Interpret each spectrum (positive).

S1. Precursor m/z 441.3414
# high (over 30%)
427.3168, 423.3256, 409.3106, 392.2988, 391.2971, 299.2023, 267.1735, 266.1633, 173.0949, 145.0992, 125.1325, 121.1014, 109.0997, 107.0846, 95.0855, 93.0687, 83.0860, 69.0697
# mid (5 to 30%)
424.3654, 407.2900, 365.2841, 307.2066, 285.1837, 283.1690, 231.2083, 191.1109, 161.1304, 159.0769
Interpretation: Composition C29H45O3+; not identified further. Confidence 0.98. Retention time: 11.3 min.

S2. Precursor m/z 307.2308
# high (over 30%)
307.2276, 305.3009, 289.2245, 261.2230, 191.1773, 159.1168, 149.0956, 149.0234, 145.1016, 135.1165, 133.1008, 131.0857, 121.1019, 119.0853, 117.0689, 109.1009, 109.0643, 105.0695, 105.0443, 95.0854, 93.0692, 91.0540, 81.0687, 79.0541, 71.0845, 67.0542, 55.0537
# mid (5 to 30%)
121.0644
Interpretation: Composition C19H31O3+; not identified further. Confidence 1.00. Retention time: 10.1 min.
Structure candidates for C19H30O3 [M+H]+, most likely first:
- Oxandrolone, CC12COC(=O)CC1CCC1C2CCC2(C)C1CCC2(C)O, p=15%
- not listed, p=85%

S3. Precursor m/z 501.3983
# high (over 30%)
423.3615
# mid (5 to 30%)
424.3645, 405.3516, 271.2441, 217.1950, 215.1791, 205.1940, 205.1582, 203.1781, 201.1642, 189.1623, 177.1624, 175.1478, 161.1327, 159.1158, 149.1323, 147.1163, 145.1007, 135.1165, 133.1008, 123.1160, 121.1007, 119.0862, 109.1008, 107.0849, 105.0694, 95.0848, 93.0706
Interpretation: Composition C32H53O4+; not identified further. Likely class: Prenol lipids. Confidence 1.00. Retention time: 10.6 min.

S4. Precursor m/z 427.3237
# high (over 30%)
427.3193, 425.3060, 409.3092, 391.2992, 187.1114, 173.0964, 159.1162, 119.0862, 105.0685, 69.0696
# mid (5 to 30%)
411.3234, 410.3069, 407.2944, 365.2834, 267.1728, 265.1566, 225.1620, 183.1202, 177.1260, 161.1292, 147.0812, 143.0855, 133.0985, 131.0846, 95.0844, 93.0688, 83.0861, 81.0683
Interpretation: Ion formula probably C28H43O3+. Likely class: Steroids and steroid derivatives. Confidence 0.83. Retention time: 10.5 min.

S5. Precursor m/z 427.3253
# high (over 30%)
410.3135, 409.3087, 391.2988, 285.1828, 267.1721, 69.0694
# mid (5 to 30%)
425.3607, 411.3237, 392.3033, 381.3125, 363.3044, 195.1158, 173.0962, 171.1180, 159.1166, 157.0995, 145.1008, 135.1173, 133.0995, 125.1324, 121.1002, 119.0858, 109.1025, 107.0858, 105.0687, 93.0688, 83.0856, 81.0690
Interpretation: Composition C28H43O3+; not identified further. Likely class: Steroids and steroid derivatives. Confidence 0.99. Retention time: 11.2 min.
Structure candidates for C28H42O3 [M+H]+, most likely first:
- 5,8-Epidioxyergosta-6,9(11),22-trien-3-ol, CC(C)C(C)C=CC(C)C1CCC2C34C=CC5(CC(O)CCC5(C)C3=CCC12C)OO4, p=7%
- CC(C=CC(C)C(C)C)=C1CCC2C3=CC(=O)C4(O)CC(O)CCC4(C)C3CCC12C, p=3%
- not listed, p=90%

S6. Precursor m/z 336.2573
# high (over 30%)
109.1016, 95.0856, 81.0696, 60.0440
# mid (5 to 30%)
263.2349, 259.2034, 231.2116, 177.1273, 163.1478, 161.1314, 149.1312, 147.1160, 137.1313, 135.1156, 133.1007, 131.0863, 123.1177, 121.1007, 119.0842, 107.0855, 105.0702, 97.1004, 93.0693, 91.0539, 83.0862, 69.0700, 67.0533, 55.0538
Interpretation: Likely formula C20H33NO3 ([M+H]+, ion C20H34NO3+). Confidence 0.81. Retention time: 10.1 min.

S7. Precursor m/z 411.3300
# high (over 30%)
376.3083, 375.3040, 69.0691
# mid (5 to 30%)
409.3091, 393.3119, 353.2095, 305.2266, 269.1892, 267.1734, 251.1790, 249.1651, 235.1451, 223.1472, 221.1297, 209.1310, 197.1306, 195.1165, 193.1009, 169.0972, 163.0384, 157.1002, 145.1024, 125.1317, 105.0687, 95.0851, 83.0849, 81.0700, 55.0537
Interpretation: Composition C28H43O2+; not identified further. Confidence 0.94. Retention time: 10.7 min.

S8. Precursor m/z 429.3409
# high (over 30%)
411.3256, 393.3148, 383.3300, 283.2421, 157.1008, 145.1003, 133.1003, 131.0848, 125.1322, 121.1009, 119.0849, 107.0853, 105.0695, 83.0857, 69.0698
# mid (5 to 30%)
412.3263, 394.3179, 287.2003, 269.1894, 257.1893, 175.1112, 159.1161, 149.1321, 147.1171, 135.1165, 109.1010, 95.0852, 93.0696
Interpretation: Composition C28H45O3+; not identified further. Confidence 1.00. Retention time: 10.7 min.
Structure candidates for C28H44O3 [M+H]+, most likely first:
- Ergosterol peroxide, CC(C)C(C)C=CC(C)C1CCC2C1(C)CCC1C23C=CC2(CC(O)CCC12C)OO3, p=6%
- 3beta,5alpha-dihydroxyergosta-7,22-dien-6-one, CC(C)C(C)C=CC(C)C1CCC2C3=CC(=O)C4(O)CC(O)CCC4(C)C3CCC21C, p=5%
- not listed, p=89%

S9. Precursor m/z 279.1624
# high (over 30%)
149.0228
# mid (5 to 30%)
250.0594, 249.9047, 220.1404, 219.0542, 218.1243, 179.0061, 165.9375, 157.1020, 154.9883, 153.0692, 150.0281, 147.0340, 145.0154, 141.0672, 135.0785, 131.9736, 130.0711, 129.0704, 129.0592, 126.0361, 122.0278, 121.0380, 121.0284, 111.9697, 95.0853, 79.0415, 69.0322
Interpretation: Likely formula C16H22O4 ([M+H]+, ion C16H23O4+). Likely class: Benzene and substituted derivatives. Confidence 0.90. Retention time: 11.1 min.
Structure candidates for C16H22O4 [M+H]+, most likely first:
- Octyl hydrogen phthalate, CCCCCCCCOC(=O)c1ccccc1C(=O)O, p=13%
- Diisobutyl phthalate, CC(C)COC(=O)c1ccccc1C(=O)OCC(C)C, p=5%
- Dibutyl phthalate, CCCCOC(=O)c1ccccc1C(=O)OCCCC, p=4%
- not listed, p=78%

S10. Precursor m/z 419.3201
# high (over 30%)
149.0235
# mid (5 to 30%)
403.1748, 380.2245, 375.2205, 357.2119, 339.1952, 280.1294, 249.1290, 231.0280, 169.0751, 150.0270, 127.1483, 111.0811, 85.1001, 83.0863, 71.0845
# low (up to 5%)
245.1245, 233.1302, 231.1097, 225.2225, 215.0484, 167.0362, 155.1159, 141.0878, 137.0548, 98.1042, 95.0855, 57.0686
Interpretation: Composition C26H43O4+; not identified further. Confidence 1.00. Retention time: 11.4 min.
Structure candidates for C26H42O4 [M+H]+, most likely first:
- Diisononyl phthalate, CC(C)CCCCCCOC(=O)c1ccccc1C(=O)OCCCCCCC(C)C, p=7%
- 2-(15-methylheptadecoxycarbonyl)benzoic acid, CCC(C)CCCCCCCCCCCCCCOC(=O)c1ccccc1C(=O)O, p=6%
- bis(4,6-dimethylheptyl) benzene-1,2-dicarboxylate, CC(C)CC(C)CCCOC(=O)c1ccccc1C(=O)OCCCC(C)CC(C)C, p=5%
- Octyl decyl phthalate, CCCCCCCCCCOC(=O)c1ccccc1C(=O)OCCCCCCCC, p=5%
- not listed, p=77%

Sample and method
Species: Stachybotrys
MS platform: Xevo G2 Q-Tof
Study: Stachybotrys at
Keywords: spirolactans
MassIVE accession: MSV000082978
